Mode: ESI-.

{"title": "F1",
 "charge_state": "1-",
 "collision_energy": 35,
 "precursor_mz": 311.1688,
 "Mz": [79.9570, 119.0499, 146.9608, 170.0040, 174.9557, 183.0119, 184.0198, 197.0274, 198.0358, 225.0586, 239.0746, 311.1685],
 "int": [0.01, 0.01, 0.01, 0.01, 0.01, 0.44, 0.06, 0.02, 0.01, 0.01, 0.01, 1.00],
 "annotation": ["", "", "", "", "", "C8H7O3S-", "C8H8O3S-•", "C9H9O3S-", "", "", "", "C17H27O3S- (precursor)"]}
Assignment: Ion C17H27O3S-, likely [M-H]- of C17H28O3S; structure open. Likely class: Benzene and substituted derivatives. (p = 0.99). RT 686 s.
Chance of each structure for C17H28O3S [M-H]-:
4-undecan-3-ylbenzenesulfonic acid, CCCCCCCCC(CC)c1ccc(S(=O)(=O)O)cc1 (13%)
4-undecan-6-ylbenzenesulfonic acid, CCCCCC(CCCCC)c1ccc(S(=O)(=O)O)cc1 (11%)
C11-LAS, CCCCCCC(CCCC)c1ccc(S(=O)(=O)O)cc1 (7%)
4-undecan-2-ylbenzenesulfonic acid, CCCCCCCCCC(C)c1ccc(S(=O)(=O)O)cc1 (7%)
not listed (62%)

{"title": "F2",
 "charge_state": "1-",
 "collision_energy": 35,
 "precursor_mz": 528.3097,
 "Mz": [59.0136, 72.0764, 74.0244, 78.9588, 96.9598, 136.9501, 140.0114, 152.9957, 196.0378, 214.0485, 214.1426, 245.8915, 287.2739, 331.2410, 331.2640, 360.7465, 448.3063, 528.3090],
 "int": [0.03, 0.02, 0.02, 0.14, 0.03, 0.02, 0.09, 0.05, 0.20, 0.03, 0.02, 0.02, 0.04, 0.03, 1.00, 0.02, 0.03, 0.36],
 "annotation": ["", "", "", "O3P-", "", "", "C2H7NO4P-", "C3H6O5P-", "C5H11NO5P-", "", "", "", "C21H35-", "", "C22H35O2-", "", "", "C27H47NO7P- (precursor)"]}
Assignment: LPE 22:4, C27H48NO7P, [M-H]-; lysophosphatidylethanolamine by its class-specific fragments. RT 688 s.

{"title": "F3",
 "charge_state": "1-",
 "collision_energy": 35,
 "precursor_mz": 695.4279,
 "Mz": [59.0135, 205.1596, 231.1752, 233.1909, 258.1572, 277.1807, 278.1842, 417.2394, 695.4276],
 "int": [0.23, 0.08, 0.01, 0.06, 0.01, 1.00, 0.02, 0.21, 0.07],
 "annotation": ["C2H3O2- acetate or sugar cross-ring ion", "C14H21O-", "", "C16H25O-", "", "C17H25O3-", "", "C23H33N2O5-", "C40H59N2O8- (precursor)"]}
Assignment: Level 2: Antioxidant 697 | C40H60N2O8 | [M-H]- | CC(C)(C)c1cc(CCC(=O)OCCNC(=O)C(=O)NCCOC(=O)CCc2cc(C(C)(C)C)c(O)c(C(C)(C)C)c2)cc(C(C)(C)C)c1O. RT 684 s.

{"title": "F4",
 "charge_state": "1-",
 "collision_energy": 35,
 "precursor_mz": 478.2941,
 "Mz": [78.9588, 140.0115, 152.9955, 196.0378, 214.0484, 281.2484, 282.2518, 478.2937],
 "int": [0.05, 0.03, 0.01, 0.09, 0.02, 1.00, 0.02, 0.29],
 "annotation": ["O3P-", "", "", "C5H11NO5P-", "", "C18H33O2-", "", "C23H45NO7P- (precursor)"]}
Assignment: [M-H]- of LPE 18:1, C23H46NO7P (rule-based lipid annotation). RT 686 s.

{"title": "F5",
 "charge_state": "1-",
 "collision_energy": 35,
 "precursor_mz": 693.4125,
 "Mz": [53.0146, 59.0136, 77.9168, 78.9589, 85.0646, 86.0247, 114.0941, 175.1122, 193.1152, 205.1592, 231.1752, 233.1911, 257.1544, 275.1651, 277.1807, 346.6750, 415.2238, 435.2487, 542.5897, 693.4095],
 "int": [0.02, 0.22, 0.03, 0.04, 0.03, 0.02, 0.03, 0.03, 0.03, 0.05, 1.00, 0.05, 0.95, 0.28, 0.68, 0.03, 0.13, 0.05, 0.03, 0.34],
 "annotation": ["", "C2H3O2-", "", "", "", "", "", "", "", "C14H21O-", "C16H23O-", "C16H25O-", "C17H21O2-", "C17H23O3-", "C17H25O3-", "", "C23H31N2O5-", "C23H35N2O6-", "", "C40H57N2O8- (precursor)"]}
Assignment: Ion C40H57N2O8-, likely [M-H]- of C40H58N2O8; structure open. Likely class: Carboxylic acids and derivatives. (p = 0.97). RT 684 s.
Chance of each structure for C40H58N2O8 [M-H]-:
CC(C)(C)c1cc(C=CC(=O)OCCNC(=O)C(=O)NCCOC(=O)CCc2cc(C(C)(C)C)c(O)c(C(C)(C)C)c2)cc(C(C)(C)C)c1O (in silico) (22%)
not listed (78%)

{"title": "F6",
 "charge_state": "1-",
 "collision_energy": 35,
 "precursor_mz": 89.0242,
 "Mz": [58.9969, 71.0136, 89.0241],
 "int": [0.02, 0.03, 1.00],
 "annotation": ["", "C3H3O2-", "C3H5O3- (precursor)"]}
Assignment: Ion C3H5O3-, likely [M-H]- of C3H6O3; structure open. (p = 0.97). RT 691 s.
Chance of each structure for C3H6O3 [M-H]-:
Dihydroxyacetone, O=C(CO)CO (14%)
Lactic acid, CC(O)C(=O)O (8%)
not listed (78%)

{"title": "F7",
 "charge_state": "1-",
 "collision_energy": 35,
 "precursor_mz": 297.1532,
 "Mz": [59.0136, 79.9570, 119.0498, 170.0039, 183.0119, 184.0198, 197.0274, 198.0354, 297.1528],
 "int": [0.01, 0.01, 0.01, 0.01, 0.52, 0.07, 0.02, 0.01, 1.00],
 "annotation": ["", "", "", "", "C8H7O3S-", "C8H8O3S-•", "C9H9O3S-", "", "C16H25O3S- (precursor)"]}
Assignment: Ion C16H25O3S-, likely [M-H]- of C16H26O3S; structure open. Likely class: Benzene and substituted derivatives. (p = 1.00). RT 688 s.
Chance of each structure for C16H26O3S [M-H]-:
4-decan-3-ylbenzenesulfonic acid, CCCCCCCC(CC)c1ccc(S(=O)(=O)O)cc1 (19%)
4-decan-2-ylbenzenesulfonic acid, CCCCCCCCC(C)c1ccc(S(=O)(=O)O)cc1 (7%)
4-decylbenzenesulfonic acid, CCCCCCCCCCc1ccc(S(=O)(=O)O)cc1 (5%)
4-decan-5-ylbenzenesulfonic acid, CCCCCC(CCCC)c1ccc(S(=O)(=O)O)cc1 (4%)
C10-LAS, CCCCCCC(CCC)c1ccc(S(=O)(=O)O)cc1 (4%)
not listed (61%)

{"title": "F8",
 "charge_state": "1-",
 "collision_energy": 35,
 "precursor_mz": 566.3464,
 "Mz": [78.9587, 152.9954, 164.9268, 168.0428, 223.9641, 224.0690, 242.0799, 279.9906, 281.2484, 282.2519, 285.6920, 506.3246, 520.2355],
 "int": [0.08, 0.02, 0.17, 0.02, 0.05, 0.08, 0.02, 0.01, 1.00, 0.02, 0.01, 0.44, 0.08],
 "annotation": ["O3P-", "", "", "", "", "C7H15NO5P-", "", "", "C18H33O2-", "", "", "C25H49NO7P-", ""]}
Assignment: Fragments are those of a lysophosphatidylcholine. Mass fits LPC 18:1, C26H52NO7P, as [M+HCOO]-. RT 688 s.

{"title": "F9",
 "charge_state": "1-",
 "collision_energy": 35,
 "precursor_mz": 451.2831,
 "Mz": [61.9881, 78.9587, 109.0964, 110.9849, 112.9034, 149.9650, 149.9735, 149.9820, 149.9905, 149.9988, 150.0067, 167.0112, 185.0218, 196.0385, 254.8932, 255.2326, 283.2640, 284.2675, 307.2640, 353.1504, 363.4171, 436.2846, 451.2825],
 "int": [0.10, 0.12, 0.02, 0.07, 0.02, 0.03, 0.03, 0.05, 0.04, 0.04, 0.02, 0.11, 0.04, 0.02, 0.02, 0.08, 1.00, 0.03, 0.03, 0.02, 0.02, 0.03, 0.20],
 "annotation": ["", "O3P-", "", "CH4O4P-", "", "", "", "", "", "", "", "C4H8O5P-", "", "", "", "C16H31O2-", "C18H35O2-", "", "", "", "", "", "C22H44O7P- (precursor)"]}
Assignment: Ion formula C22H44O7P-; adduct and structure open. Likely class: Glycerophospholipids. (p = 1.00). RT 685 s.

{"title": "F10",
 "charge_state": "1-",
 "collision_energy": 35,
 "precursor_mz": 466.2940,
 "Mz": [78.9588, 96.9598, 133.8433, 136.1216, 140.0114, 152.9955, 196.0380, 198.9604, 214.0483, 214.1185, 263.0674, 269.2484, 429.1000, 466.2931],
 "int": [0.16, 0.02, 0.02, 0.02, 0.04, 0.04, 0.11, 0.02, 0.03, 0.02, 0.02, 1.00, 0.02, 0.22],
 "annotation": ["O3P-", "", "", "", "C2H7NO4P-", "", "C5H11NO5P-", "", "", "", "", "C17H33O2-", "", "C22H45NO7P- (precursor)"]}
Assignment: Lipid: LPE 17:0 (C22H46NO7P, [M-H]-). RT 685 s.

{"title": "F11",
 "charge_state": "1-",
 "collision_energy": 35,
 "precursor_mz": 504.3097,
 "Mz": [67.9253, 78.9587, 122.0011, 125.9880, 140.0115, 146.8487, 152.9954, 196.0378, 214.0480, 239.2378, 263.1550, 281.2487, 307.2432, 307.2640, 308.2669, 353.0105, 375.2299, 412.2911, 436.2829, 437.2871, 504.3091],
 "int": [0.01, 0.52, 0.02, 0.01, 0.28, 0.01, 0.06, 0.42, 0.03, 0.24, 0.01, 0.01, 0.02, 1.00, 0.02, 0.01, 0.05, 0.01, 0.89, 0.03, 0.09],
 "annotation": ["", "O3P-", "", "", "C2H7NO4P-", "", "C3H6O5P-", "C5H11NO5P-", "", "C16H31O-", "", "", "", "C20H35O2-", "", "", "C19H36O5P-", "", "C21H43NO6P-", "", "C25H47NO7P- (precursor)"]}
Assignment: Level 3: LPE 20:2 | C25H48NO7P | [M-H]-. RT 685 s.

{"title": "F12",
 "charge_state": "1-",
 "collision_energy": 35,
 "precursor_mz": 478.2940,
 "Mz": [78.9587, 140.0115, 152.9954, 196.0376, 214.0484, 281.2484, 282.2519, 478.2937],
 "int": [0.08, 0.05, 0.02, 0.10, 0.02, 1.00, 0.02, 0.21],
 "annotation": ["O3P-", "C2H7NO4P-", "", "C5H11NO5P-", "", "C18H33O2-", "", "C23H45NO7P- (precursor)"]}
Assignment: Lipid: LPE 18:1 (C23H46NO7P, [M-H]-). RT 691 s.

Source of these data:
Source: Homo sapiens
Instrument: Thermo Fusion Tribrid Orbitrap
Material: colon biopsy
Clinical group: ulcerative colitis
Treatment: before FMT-AID
Sample metadata: factor: Pre-FMT; chromatography: Reversed phase; ACQUITY UPLC CSH C18 (100 x 1 mm, 1.7 um); sample source: Biopsy
Data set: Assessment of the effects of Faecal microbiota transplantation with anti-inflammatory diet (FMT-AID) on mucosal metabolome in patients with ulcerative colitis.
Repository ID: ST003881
